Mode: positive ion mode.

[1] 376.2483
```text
[81.0700, 35] C6H9+
[91.0543, 28] C7H7+
[93.0699, 19] C7H9+
[95.0855, 31] C7H11+
[105.0699, 61] C8H9+
[107.0855, 22] C8H11+
[109.1012, 48] C8H13+
[119.0856, 33] C9H11+
[121.1012, 18] C9H13+
[131.0856, 24] C10H11+
[133.1012, 32] C10H13+
[135.1168, 12] C10H15+
[143.0856, 21] C11H11+
[145.1012, 51] C11H13+
[147.1169, 16] C11H15+
[149.0962, 12] C10H13O+
[157.1013, 28] C12H13+
[159.1168, 12] C12H15+
[171.1168, 15] C13H15+
[177.0911, 34] C11H13O2+ loss of C11H21NO2
[185.1325, 11] C14H17+ loss of C8H17NO4
[187.0754, 13] C12H11O2+ loss of C10H23NO2
[189.0911, 11] C12H13O2+ loss of C10H21NO2
[191.1066, 18] C12H15O2+ loss of C10H19NO2
[197.1325, 22] C15H17+ loss of C7H17NO4
[199.1481, 15] C15H19+ loss of C7H15NO4
[201.0910, 15] C13H13O2+ loss of C9H21NO2
[205.1224, 10] C13H17O2+ loss of C9H17NO2
[211.1481, 10] C16H19+ loss of C6H15NO4
[219.1381, 12] C14H19O2+ loss of C8H15NO2
[225.1276, 14]
[231.1381, 23] C15H19O2+ loss of C7H15NO2
[243.1381, 89] C16H19O2+ loss of C6H15NO2
[257.1537, 34] C17H21O2+ loss of C5H13NO2
[259.1693, 15] C17H23O2+ loss of C5H11NO2
[299.2006, 100] C20H27O2+ loss of C2H7NO2
```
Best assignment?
Likely formula C22H30O4 ([M+NH4]+, ion C22H34NO4+). tR 635 s.

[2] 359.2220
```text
[79.0545, 17] C6H7+
[81.0701, 60] C6H9+
[91.0543, 49] C7H7+
[93.0700, 32] C7H9+
[95.0856, 47] C7H11+
[105.0700, 100] C8H9+
[107.0856, 36] C8H11+
[109.1012, 67] C8H13+
[119.0856, 55] C9H11+
[121.1012, 27] C9H13+
[131.0856, 42] C10H11+
[133.1013, 48] C10H13+
[135.0441, 17] C8H7O2+
[135.1169, 15] C10H15+
[143.0857, 35] C11H11+
[145.1013, 79] C11H13+
[147.1169, 23] C11H15+
[149.0963, 20] C10H13O+
[157.1014, 46] C12H13+
[159.1170, 21] C12H15+
[169.1013, 15] C13H13+ loss of C9H18O4
[171.1169, 26] C13H15+ loss of C9H16O4
[177.0912, 43] C11H13O2+ loss of C11H18O2
[185.1326, 18] C14H17+ loss of C8H14O4
[187.0755, 20] C12H11O2+ loss of C10H20O2
[189.0912, 16] C12H13O2+ loss of C10H18O2
[191.1068, 22] C12H15O2+ loss of C10H16O2
[197.1326, 34] C15H17+ loss of C7H14O4
[199.1482, 22] C15H19+ loss of C7H12O4
[201.0911, 23] C13H13O2+ loss of C9H18O2
[225.1278, 22] C16H17O+ loss of C6H14O3
[231.1381, 28] C15H19O2+ loss of C7H12O2
[243.1382, 94] C16H19O2+ loss of C6H12O2
[257.1538, 40] C17H21O2+ loss of C5H10O2
[259.1696, 17] C17H23O2+ loss of C5H8O2
[299.2008, 81] C20H27O2+ loss of C2H4O2
```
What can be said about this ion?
Ion formula C22H31O4+; adduct and structure open. tR 635 s.

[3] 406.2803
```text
[129.0183, 100] C5H5O4+
[157.0134, 7] C6H5O5+
[185.0810, 83] C9H13O4+
[259.1543, 27] C13H23O5+ loss of C7H17NO2
```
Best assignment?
Likely formula C20H36O7 ([M+NH4]+, ion C20H40NO7+). tR 636 s.
Possible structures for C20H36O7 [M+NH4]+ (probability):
CCCCCCOC(=O)C(O)(CC(=O)OCCCC)CC(=O)OCCCC: 0.28
CCCCCCOC(=O)CC(O)(CC(=O)OCCCC)C(=O)OCCCC (in silico): 0.15
tributyl 2-ethoxypropane-1,2,3-tricarboxylate, CCCCOC(=O)CC(CC(=O)OCCCC)(OCC)C(=O)OCCCC: 0.04
something else: 0.53

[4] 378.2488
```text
[111.0077, 5] C5H3O3+
[129.0183, 100] C5H5O4+
[139.0027, 5]
[157.0133, 7] C6H5O5+
[185.0810, 70] C9H13O4+ loss of C9H23NO3
[259.1542, 15] C13H23O5+ loss of C5H13NO2
```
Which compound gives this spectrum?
C18H32O7, seen as [M+NH4]+. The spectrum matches Tributyl citrate, CCCCOC(=O)CC(O)(CC(=O)OCCCC)C(=O)OCCCC (MSI level 2). tR 638 s.

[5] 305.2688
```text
[83.0857, 8] C6H11+
[85.1013, 38] C6H13+
[87.0442, 9] C4H7O2+
[89.0598, 100]
[131.1068, 6] C7H15O2+ loss of C10H22O2
```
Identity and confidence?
Likely formula C17H36O4 ([M+H]+, ion C17H37O4+). tR 640 s.
Possible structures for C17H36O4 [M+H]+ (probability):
CCCCCCCCCCOCCOCCOCC(C)O (in silico): 0.17
CCCCCCCCCCOCCOCCOCCCO (in silico): 0.03
something else: 0.80

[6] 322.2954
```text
[83.0857, 7] C6H11+
[85.1013, 32] C6H13+
[87.0442, 8] C4H7O2+
[89.0598, 100]
[131.1067, 13] C7H15O2+ loss of C10H25NO2
[147.1016, 7] C7H15O3+ loss of C10H25NO
[229.2164, 12] C14H29O2+ loss of C3H11NO2
[287.2583, 5] C17H35O3+ loss of H2O + NH3
[305.2688, 10] C17H37O4+ loss of NH3
```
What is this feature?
Likely formula C17H36O4 ([M+NH4]+, ion C17H40NO4+). tR 640 s.
Possible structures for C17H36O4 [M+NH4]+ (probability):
CCCCCCCCCCOCCOCCOCC(C)O (in silico): 0.16
something else: 0.84

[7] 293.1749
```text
[95.0856, 4] C7H11+ loss of C10H14O4
[101.0598, 89] C5H9O2+ loss of C12H16O2
[129.0547, 100] C6H9O3+ loss of C11H16O
[163.0578, 4]
[177.0733, 4]
[191.1064, 18] C12H15O2+ loss of C5H10O2
[201.1640, 4] C15H21+ loss of C2H4O4
[233.1539, 84] C15H21O2+ loss of C2H4O2
[243.1745, 6]
[261.1489, 87] C16H21O3+ loss of CH4O
[261.1835, 7]
```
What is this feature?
Likely formula C17H24O4 ([M+H]+, ion C17H25O4+). tR 642 s.
Possible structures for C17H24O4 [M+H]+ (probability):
COC(=O)CCCC(=O)c1cc(C(C)C)c(OC)cc1C: 0.11
methyl 5-(4-ethoxy-2,3,6-trimethylphenyl)-5-oxopentanoate, CCOc1cc(C)c(C(=O)CCCC(=O)OC)c(C)c1C: 0.06
something else: 0.83

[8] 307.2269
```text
[107.0855, 11] C8H11+
[109.1012, 4] C8H13+ loss of C11H18O3
[121.1012, 6] C9H13+ loss of C10H18O3
[135.1168, 8] C10H15+ loss of C9H16O3
[147.1169, 7] C11H15+ loss of C8H16O3
[149.0962, 7] C10H13O+ loss of C9H18O2
[151.1118, 7] C10H15O+ loss of C9H16O2
[163.1118, 17] C11H15O+ loss of C8H16O2
[175.1481, 5] C13H19+ loss of C6H12O3
[247.2058, 23] C17H27O+ loss of C2H4O2
[257.1900, 6] C18H25O+ loss of CH6O2
[275.2008, 100] C18H27O2+ loss of CH4O
```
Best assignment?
Ion formula C19H31O3+; adduct and structure open. tR 643 s.

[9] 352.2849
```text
[107.0856, 4] C8H11+
[163.1119, 9] C11H15O+ loss of C10H23NO2
[247.2060, 15] C17H27O+ loss of C4H11NO2
[257.1900, 4] C18H25O+ loss of C3H13NO2
[275.2010, 100] C18H27O2+ loss of C3H11NO
[307.2260, 20] C19H31O3+ loss of C2H7N
```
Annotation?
Ion formula C21H38NO3+; adduct and structure open. tR 645 s.

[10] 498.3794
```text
[81.0702, 18] C6H9+
[83.0857, 17] C6H11+
[93.0700, 11] C7H9+
[95.0857, 21] C7H11+
[107.0857, 9] C8H11+
[109.1013, 24] C8H13+
[111.0806, 19] C7H11O+
[119.0858, 9] C9H11+
[121.1012, 10] C9H13+
[123.1169, 9] C9H15+
[127.1119, 13] C8H15O+
[128.1072, 8] C7H14NO+
[128.1435, 63] C8H18N+
[133.1014, 6] C10H13+
[135.1170, 10] C10H15+
[137.0963, 7] C9H13O+
[138.0914, 10] C8H12NO+
[139.0755, 37] C8H11O2+
[142.1593, 6] C9H20N+
[153.1275, 10] C10H17O+
[154.1228, 38] C9H16NO+
[156.1022, 75] C8H14NO2+
[157.0862, 8] C8H13O3+
[169.1225, 19] C10H17O2+
[174.1127, 66] C8H16NO3+
[186.1491, 100] C10H20NO2+
[188.1283, 46] C9H18NO3+
[189.1124, 15] C9H17O4+
[266.2119, 11] C16H28NO2+
[279.2321, 50] C18H31O2+
[298.2382, 12] C17H32NO3+
[310.2750, 6] C19H36NO2+ loss of C9H16O4
[311.2583, 23] C19H35O3+ loss of C9H17NO3
[324.2170, 12] C18H30NO4+ loss of C10H22O2
[356.2437, 17] C19H34NO5+ loss of C9H18O
[498.3800, 18] C28H52NO6+ (precursor)
```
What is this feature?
Ion formula C28H52NO6+; adduct and structure open. tR 646 s.

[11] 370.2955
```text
[85.1013, 25] C6H13+
[89.0598, 31]
[93.0700, 9] C7H9+
[95.0492, 5] C6H7O+
[121.0648, 85] C8H9O+
[133.0860, 20]
[139.0754, 9] C8H11O2+
[147.0806, 5] C10H11O+
[165.0912, 59] C10H13O2+
[209.1173, 5]
[227.1280, 100] C12H19O4+ loss of C9H21N
```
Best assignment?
Likely formula C21H36O4 ([M+NH4]+, ion C21H40NO4+). tR 647 s.
Possible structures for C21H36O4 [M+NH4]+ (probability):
CCCCCCC(C)(C)c1ccc(OCCOCCOCCO)cc1: 0.29
something else: 0.71

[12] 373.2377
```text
[79.0546, 16] C6H7+
[81.0701, 80] C6H9+
[83.0857, 14] C6H11+
[91.0542, 14] C7H7+
[93.0700, 38] C7H9+
[95.0856, 47] C7H11+
[105.0700, 67] C8H9+
[107.0856, 34] C8H11+
[109.1013, 37] C8H13+
[111.0805, 12] C7H11O+
[119.0856, 47] C9H11+
[121.1013, 18] C9H13+
[131.0857, 51] C10H11+
[133.1013, 21] C10H13+
[135.1168, 12] C10H15+
[143.0857, 53] C11H11+
[145.1013, 59] C11H13+
[147.1169, 20] C11H15+
[149.0962, 21] C10H13O+
[155.0857, 50] C12H11+
[157.1014, 98] C12H13+
[159.1171, 62] C12H15+
[169.1013, 78] C13H13+
[171.1169, 58] C13H15+
[173.1327, 37] C13H17+
[183.1170, 70] C14H15+ loss of C9H18O4
[185.1327, 45] C14H17+ loss of C9H16O4
[189.1122, 14] C9H17O4+ loss of C14H16
[195.1171, 12] C15H15+ loss of C8H18O4
[197.1326, 100] C15H17+ loss of C8H16O4
[211.1483, 37] C16H19+ loss of C7H14O4
[225.1281, 12] C16H17O+ loss of C7H16O3
[225.1632, 11] C17H21+ loss of C6H12O4
[253.1954, 84] C19H25+ loss of C4H8O4
[281.1898, 20] C20H25O+ loss of C3H8O3
[373.2368, 16] C23H33O4+ (precursor)
```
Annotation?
Ion formula C23H33O4+; adduct and structure open. tR 648 s.

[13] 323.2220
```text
[99.0805, 5] C6H11O+
[107.0856, 5] C8H11+
[109.1012, 5] C8H13+
[125.0961, 4] C8H13O+ loss of C11H18O3
[165.0912, 15] C10H13O2+ loss of C9H18O2
[171.1019, 5] C9H15O3+ loss of C10H16O
[193.1224, 100] C12H17O2+ loss of C7H14O2
[245.1901, 5] C17H25O+ loss of C2H6O3
[291.1957, 22] C18H27O3+ loss of CH4O
```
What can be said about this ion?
Ion formula C19H31O4+; adduct and structure open. tR 649 s.

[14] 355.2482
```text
[81.0701, 8] C6H9+
[95.0856, 6] C7H11+
[109.0649, 5] C7H9O+
[121.1012, 4] C9H13+
[133.1012, 4] C10H13+
[181.1224, 8] C11H17O2+ loss of C9H18O3
[207.1380, 7] C13H19O2+ loss of C7H16O3
[263.2008, 26] C17H27O2+ loss of C3H8O3
[273.1850, 6] C18H25O2+ loss of C2H10O3
[291.1957, 100] C18H27O3+ loss of C2H8O2
[323.2222, 41] C19H31O4+ loss of CH4O
```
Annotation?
Likely formula C20H34O5 ([M+H]+, ion C20H35O5+). tR 650 s.

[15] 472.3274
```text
[87.0442, 4] C4H7O2+
[117.0547, 100] C5H9O3+
[121.0649, 15] C8H9O+
[135.0806, 4] C9H11O+
[147.0806, 5] C10H11O+
[161.0814, 8] C7H13O4+
[165.0912, 10] C10H13O2+
[209.1172, 7] C12H17O3+
[233.1903, 10] C16H25O+
[277.2168, 10] C18H29O2+ loss of C7H17NO5
[343.1755, 10] C17H27O7+ loss of C8H19N
[455.0042, 5]
[472.3290, 12] C25H46NO7+ (precursor)
```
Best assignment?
Likely formula C25H42O7 ([M+NH4]+, ion C25H46NO7+). tR 650 s.

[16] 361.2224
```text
[111.0078, 4] C5H3O3+
[129.0183, 100] C5H5O4+
[157.0133, 7] C6H5O5+
[185.0810, 44] C9H13O4+ loss of C9H20O3
```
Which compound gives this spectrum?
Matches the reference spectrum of Tributyl citrate. Formula C18H32O7, ion [M+H]+, structure CCCCOC(=O)CC(O)(CC(=O)OCCCC)C(=O)OCCCC. tR 652 s.

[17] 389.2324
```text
[81.0701, 19] C6H9+
[93.0700, 9] C7H9+
[95.0856, 7] C7H11+
[105.0699, 7] C8H9+
[107.0857, 5] C8H11+
[109.0649, 100] C7H9O+
[109.1013, 6] C8H13+
[111.0805, 9] C7H11O+
[119.0856, 9] C9H11+
[121.1013, 10] C9H13+
[123.1169, 16] C9H15+
[131.0857, 4] C10H11+
[133.1012, 8] C10H13+
[145.1014, 7] C11H13+
[147.1171, 5] C11H15+
[157.1013, 6] C12H13+
[159.1169, 5] C12H15+
[161.1326, 37] C12H17+
[171.1174, 5] C13H15+
[173.1326, 5] C13H17+
[183.1169, 4] C14H15+
[185.1328, 5] C14H17+
[197.1324, 5] C15H17+ loss of C8H16O5
[209.1334, 5] C16H17+ loss of C7H16O5
[269.1903, 5] C19H25O+ loss of C4H8O4
[297.1868, 4]
[325.2161, 5] C22H29O2+ loss of CH2O2 + H2O
[371.2207, 5]
[389.2302, 14] C23H33O5+ (precursor)
```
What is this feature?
Ion formula C23H33O5+; adduct and structure open. tR 652 s.

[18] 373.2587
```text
[81.0701, 75] C6H9+
[83.0494, 25] C5H7O+
[93.0700, 37] C7H9+
[95.0492, 23] C6H7O+
[95.0856, 49] C7H11+
[101.0598, 30] C5H9O2+
[105.0699, 46] C8H9+
[107.0855, 36] C8H11+
[109.1012, 38] C8H13+
[111.0441, 100] C6H7O2+
[115.0754, 55] C6H11O2+
[119.0856, 38] C9H11+
[121.1013, 26] C9H13+
[129.0547, 78] C6H9O3+
[131.0857, 46] C10H11+
[133.1012, 26] C10H13+
[143.0705, 45] C7H11O3+
[143.0857, 45] C11H11+
[145.1013, 49] C11H13+
[147.1169, 25] C11H15+
[149.0962, 20] C10H13O+
[155.0857, 44] C12H11+
[157.1014, 77] C12H13+
[159.1171, 48] C12H15+
[161.0812, 51] C7H13O4+
[163.1483, 20] C12H19+
[169.1013, 66] C13H13+
[171.1169, 53] C13H15+
[173.1326, 31] C13H17+
[183.1170, 56] C14H15+ loss of C6H22O6
[185.1326, 46] C14H17+ loss of C6H20O6
[197.1326, 74] C15H17+ loss of C5H20O6
[211.1479, 31]
[253.1952, 63] C19H25+ loss of CH12O6
[281.1904, 32]
[313.2153, 31]
```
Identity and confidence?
Likely formula C20H36O6 ([M+H]+, ion C20H37O6+). tR 652 s.

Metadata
Source given for the study: environmental samples
MS platform: Q Exactive
Study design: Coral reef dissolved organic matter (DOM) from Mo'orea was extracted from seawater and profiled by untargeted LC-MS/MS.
Method: Q Exactive LC-MS/MS, PPL extract
Setting: coral reef, Mo'orea
Material: seawater DOM (PPL extract)
Project: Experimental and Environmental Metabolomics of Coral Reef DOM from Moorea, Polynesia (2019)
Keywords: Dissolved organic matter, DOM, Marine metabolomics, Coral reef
